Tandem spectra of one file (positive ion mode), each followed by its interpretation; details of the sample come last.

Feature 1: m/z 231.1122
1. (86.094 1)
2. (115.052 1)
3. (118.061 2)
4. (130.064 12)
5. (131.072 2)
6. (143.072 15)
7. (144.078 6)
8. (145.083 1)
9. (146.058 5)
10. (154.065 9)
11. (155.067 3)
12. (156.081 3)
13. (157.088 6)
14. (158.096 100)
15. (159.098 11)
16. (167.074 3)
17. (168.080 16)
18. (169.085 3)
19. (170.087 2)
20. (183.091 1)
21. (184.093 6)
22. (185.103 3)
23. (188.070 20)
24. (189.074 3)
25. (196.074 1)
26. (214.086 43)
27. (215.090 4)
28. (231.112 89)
[M+H]+, C13H14N2O2, CC1NC(C(=O)O)Cc2c1[nH]c1ccccc21, Tetrahydroharman-3-carboxylic acid [level 2]. Belongs to Alkaloids and derivatives / Harmala alkaloids. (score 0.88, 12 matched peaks). RT 2.1 min.
Peak formulas, by exact mass: m/z 130.064 C9H8N+ indolylmethyl (quinolinium); m/z 143.072 C10H9N+•; m/z 146.058 C9H8NO+; m/z 154.065 C11H8N+; m/z 158.096 C11H12N+; m/z 168.080 C12H10N+; m/z 188.070 C11H10NO2+; m/z 196.074 C13H10NO+; m/z 214.086 C13H12NO2+; m/z 231.112 precursor

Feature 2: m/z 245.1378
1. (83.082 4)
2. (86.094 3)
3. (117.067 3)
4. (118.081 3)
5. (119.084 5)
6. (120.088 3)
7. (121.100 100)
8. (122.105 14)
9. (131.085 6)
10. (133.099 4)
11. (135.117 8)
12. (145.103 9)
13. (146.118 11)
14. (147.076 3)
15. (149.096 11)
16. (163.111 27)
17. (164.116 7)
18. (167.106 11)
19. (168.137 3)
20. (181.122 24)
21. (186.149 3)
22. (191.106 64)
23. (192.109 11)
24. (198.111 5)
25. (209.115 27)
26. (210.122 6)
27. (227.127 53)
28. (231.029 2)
Ion C12H21O5+, likely [M+H]+ of C12H20O5; structure open. RT 2.4 min.
Peak formulas, by exact mass: m/z 119.084 C9H11+; m/z 121.100 C9H13+; m/z 131.085 C10H11+; m/z 149.096 C10H13O+; m/z 163.111 C11H15O+; m/z 167.106 C10H15O2+; m/z 181.122 C11H17O2+; m/z 191.106 C12H15O2+; m/z 227.127 C12H19O4+

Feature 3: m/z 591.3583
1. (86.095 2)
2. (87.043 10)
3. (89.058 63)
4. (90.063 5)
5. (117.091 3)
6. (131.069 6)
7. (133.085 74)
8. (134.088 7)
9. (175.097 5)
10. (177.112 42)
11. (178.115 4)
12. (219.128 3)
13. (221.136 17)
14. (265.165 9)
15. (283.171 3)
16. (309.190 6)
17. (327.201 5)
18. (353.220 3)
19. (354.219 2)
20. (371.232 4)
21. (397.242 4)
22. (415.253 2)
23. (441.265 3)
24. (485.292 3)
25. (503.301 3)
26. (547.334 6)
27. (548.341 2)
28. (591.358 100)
[M+H]+ of C26H54O14: HO-PEG13-OH, OCCOCCOCCOCCOCCOCCOCCOCCOCCOCCOCCOCCOCCO. Class: Organooxygen compounds. RT 2.8 min.
Chance of each structure for C26H54O14 [M+H]+: HO-PEG13-OH, OCCOCCOCCOCCOCCOCCOCCOCCOCCOCCOCCOCCOCCO 0.93; not listed 0.07
Peak formulas, by exact mass: m/z 87.043 C4H7O2+; m/z 89.058 C4H9O2+ (*CCOCCO); m/z 131.069 C6H11O3+; m/z 133.085 C6H13O3+ (*CCOCCOCCO); m/z 175.097 C8H15O4+; m/z 177.112 C8H17O4+ (*CCOCCOCCOCCO); m/z 221.136 C10H21O5+ (*CCOCCOCCOCCOCCO); m/z 309.190 C14H29O7+ (*CCOCCOCCOCCOCCOCCOCCO); m/z 397.242 C18H37O9+ (*CCOCCOCCOCCOCCOCCOCCOCCOCCO); m/z 591.358 precursor

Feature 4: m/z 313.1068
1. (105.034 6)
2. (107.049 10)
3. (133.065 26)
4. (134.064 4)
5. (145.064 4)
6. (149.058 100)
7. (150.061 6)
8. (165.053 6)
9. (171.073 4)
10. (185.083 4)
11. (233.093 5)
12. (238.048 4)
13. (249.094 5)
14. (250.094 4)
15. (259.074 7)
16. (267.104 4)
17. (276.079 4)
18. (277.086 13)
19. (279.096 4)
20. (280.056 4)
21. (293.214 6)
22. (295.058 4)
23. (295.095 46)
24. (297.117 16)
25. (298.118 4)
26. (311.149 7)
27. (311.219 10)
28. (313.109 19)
Ion formula C18H17O5+; adduct and structure open. RT 3.2 min.
Peak formulas, by exact mass: m/z 107.049 C7H7O+; m/z 133.065 C9H9O+; m/z 149.058 C9H9O2+; m/z 165.053 C9H9O3+; m/z 259.074 C18H11O2+; m/z 295.095 C18H15O4+; m/z 313.109 precursor

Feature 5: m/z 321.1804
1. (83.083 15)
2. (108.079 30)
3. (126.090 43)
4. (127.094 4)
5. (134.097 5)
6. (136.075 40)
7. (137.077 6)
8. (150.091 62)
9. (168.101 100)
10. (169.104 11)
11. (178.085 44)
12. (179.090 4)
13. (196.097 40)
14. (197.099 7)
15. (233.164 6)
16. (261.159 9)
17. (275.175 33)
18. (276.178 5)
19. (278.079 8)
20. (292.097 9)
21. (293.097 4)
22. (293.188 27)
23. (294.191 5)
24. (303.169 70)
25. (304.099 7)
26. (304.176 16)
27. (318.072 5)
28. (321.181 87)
Ion formula C17H25N2O4+; adduct and structure open. RT 3.3 min.
Peak formulas, by exact mass: m/z 126.090 C7H12NO+; m/z 136.075 C8H10NO+; m/z 150.091 C9H12NO+; m/z 168.101 C9H14NO2+; m/z 178.085 C10H12NO2+; m/z 233.164 C14H21N2O+; m/z 261.159 C15H21N2O2+; m/z 275.175 C16H23N2O2+; m/z 303.169 C17H23N2O3+; m/z 304.176 C17H24N2O3+•; m/z 321.181 precursor

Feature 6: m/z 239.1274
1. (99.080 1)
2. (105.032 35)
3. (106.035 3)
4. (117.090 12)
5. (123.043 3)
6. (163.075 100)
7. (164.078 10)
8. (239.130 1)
Ion C13H19O4+, likely [M+H]+ of C13H18O4; structure open. Class: Benzene and substituted derivatives. RT 4.0 min.
Chance of each structure for C13H18O4 [M+H]+: 1-(2-hydroxypropoxy)propan-2-yl benzoate, CC(O)COCC(C)OC(=O)c1ccccc1 0.30; 3-(3-hydroxypropoxy)propyl benzoate, O=C(OCCCOCCCO)c1ccccc1 0.12; 2-(2-hydroxypropoxy)propyl benzoate, CC(O)COC(C)COC(=O)c1ccccc1 0.06; 1-(1-hydroxypropan-2-yloxy)propan-2-yl benzoate, CC(CO)OCC(C)OC(=O)c1ccccc1 0.06; 2-(1-hydroxypropan-2-yloxy)propyl benzoate, CC(CO)OC(C)COC(=O)c1ccccc1 0.03; not listed 0.43
Peak formulas, by exact mass: m/z 105.032 C7H5O+; m/z 117.090 C6H13O2+; m/z 163.075 C10H11O2+

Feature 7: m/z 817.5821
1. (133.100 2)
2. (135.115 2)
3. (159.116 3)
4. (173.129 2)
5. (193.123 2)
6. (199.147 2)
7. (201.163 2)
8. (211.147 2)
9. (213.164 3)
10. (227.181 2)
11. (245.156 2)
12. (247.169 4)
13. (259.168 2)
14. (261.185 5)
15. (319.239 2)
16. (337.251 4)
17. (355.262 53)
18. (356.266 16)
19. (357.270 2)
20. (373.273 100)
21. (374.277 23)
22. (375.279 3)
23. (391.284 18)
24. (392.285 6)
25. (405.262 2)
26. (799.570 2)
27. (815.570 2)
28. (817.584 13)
Ion formula C48H81O10+; adduct and structure open. Class: Steroids and steroid derivatives. RT 4.0 min.
Chance of each structure for C24H40O5 [2M+H]+: cholic acid, CC(CCC(=O)O)C1CCC2C3C(O)CC4CC(O)CCC4(C)C3CC(O)C12C 0.30; not listed 0.70
Peak formulas, by exact mass: m/z 337.251 C24H33O+; m/z 355.262 C24H35O2+; m/z 373.273 C24H37O3+; m/z 817.584 precursor

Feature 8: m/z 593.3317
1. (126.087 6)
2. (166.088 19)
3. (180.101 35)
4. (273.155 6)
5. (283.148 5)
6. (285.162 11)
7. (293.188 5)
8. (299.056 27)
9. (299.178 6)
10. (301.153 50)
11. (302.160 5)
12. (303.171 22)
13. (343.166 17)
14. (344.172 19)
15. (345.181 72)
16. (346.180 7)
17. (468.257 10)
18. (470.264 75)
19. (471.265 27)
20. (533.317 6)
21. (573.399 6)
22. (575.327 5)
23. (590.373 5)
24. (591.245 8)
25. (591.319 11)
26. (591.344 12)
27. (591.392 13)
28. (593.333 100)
Ion C33H45N4O6+, likely [M+H]+ of C33H44N4O6; structure open. Class: Tetrapyrroles and derivatives. RT 4.2 min.
Chance of each structure for C33H44N4O6 [M+H]+: Urobilinogen, CCC1=C(C)C(Cc2[nH]c(Cc3[nH]c(CC4NC(=O)C(C)=C4CC)c(C)c3CCC(=O)O)c(CCC(=O)O)c2C)NC1=O 0.46; CCC1=C(C)C(Cc2[nH]c(Cc3[nH]c(CC4NC(=O)C(CC)=C4C)c(C)c3CCC(=O)O)c(CCC(=O)O)c2C)NC1=O 0.03; not listed 0.51
Peak formulas, by exact mass: m/z 180.101 C10H14NO2+; m/z 273.155 C11H21N4O4+; m/z 283.148 C22H19+; m/z 285.162 C22H21+; m/z 293.188 C21H25O+; m/z 299.178 C23H23+; m/z 301.153 C17H21N2O3+; m/z 303.171 C20H21N3+•; m/z 344.172 C19H24N2O4+•; m/z 345.181 C22H23N3O+•; m/z 346.180 C23H24NO2+; m/z 593.333 precursor

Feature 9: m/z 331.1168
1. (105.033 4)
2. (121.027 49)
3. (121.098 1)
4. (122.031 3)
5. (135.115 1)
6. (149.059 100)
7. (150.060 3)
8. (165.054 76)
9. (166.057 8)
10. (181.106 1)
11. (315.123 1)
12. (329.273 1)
Ion C18H19O6+, likely [M+H]+ of C18H18O6; structure open. Class: Benzene and substituted derivatives. RT 4.4 min.
Chance of each structure for C18H18O6 [M+H]+: O=C(OCCOCCOC(=O)c1ccc(O)cc1)c1ccccc1 (in silico) 0.15; O=C(OCCOCCOC(=O)c1ccccc1O)c1ccccc1 (in silico) 0.03; not listed 0.82
Peak formulas, by exact mass: m/z 105.033 C7H5O+; m/z 121.027 C7H5O2+; m/z 149.059 C9H9O2+; m/z 165.054 C9H9O3+

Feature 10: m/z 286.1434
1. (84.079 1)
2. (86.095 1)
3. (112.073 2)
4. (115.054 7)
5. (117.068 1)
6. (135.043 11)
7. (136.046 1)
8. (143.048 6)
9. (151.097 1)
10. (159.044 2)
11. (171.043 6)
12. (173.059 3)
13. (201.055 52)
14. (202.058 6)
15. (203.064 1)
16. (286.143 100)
Neutral formula C17H19NO3 ([M+H]+); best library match Piperine, SMILES O=C(C=CC=Cc1ccc2c(c1)OCO2)N1CCCCC1. (Alkaloids and derivatives). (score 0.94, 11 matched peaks). RT 4.8 min.
Peak formulas, by exact mass: m/z 86.095 C5H12N+ (*N1CCCCC1); m/z 115.054 C9H7+; m/z 135.043 C8H7O2+; m/z 143.048 C10H7O+; m/z 171.043 C11H7O2+; m/z 173.059 C11H9O2+ (*C=CC=Cc1ccc2c(c1)OCO2); m/z 201.055 C12H9O3+ (*C(=O)C=CC=Cc1ccc2c(c1)OCO2); m/z 286.143 precursor

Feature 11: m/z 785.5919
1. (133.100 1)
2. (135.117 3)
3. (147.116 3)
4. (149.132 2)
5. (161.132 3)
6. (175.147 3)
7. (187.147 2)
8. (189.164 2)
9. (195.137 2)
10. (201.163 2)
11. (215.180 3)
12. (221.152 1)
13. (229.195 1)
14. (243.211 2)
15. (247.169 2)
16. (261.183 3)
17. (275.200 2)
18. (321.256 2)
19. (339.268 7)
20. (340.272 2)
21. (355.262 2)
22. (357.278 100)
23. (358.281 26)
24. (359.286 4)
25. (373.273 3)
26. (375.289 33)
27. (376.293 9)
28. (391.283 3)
Ion formula C48H81O8+; adduct and structure open. Class: Steroids and steroid derivatives. RT 4.9 min.
Peak formulas, by exact mass: m/z 357.278 C24H37O2+

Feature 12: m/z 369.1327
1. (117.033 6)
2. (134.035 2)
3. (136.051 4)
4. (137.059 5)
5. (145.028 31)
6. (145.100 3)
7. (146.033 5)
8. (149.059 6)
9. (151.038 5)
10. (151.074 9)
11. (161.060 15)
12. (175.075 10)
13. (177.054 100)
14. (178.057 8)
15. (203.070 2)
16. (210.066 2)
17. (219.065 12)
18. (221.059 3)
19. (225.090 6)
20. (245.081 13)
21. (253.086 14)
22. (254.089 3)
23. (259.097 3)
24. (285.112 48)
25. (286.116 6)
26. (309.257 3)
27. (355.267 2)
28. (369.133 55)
Neutral formula C21H20O6 ([M+H]+); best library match curcumin, SMILES COc1cc(C=CC(=O)CC(=O)C=Cc2ccc(O)c(OC)c2)ccc1O. Ambiguous: COc1cc(C=CC(=O)C=C(O)C=Cc2ccc(O)c(OC)c2)ccc1O fits too. Class: Phenylpropanoids and polyketides > Diarylheptanoids. RT 4.9 min.
Peak formulas, by exact mass: m/z 117.033 C8H5O+; m/z 137.059 C8H9O2+; m/z 145.028 C9H5O2+; m/z 149.059 C9H9O2+; m/z 151.038 C8H7O3+; m/z 151.074 C9H11O2+; m/z 161.060 C10H9O2+; m/z 175.075 C11H11O2+; m/z 177.054 C10H9O3+; m/z 203.070 C12H11O3+; m/z 219.065 C12H11O4+; m/z 221.059 C15H9O2+; m/z 225.090 C15H13O2+; m/z 369.133 precursor

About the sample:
Sample origin: Homo sapiens
Instrument: maXis
Preparation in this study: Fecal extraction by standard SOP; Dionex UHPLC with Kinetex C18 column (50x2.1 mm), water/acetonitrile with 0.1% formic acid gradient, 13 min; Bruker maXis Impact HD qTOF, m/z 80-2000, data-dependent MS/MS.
Run details: material: feces
Dataset: Danone fermentation study
MassIVE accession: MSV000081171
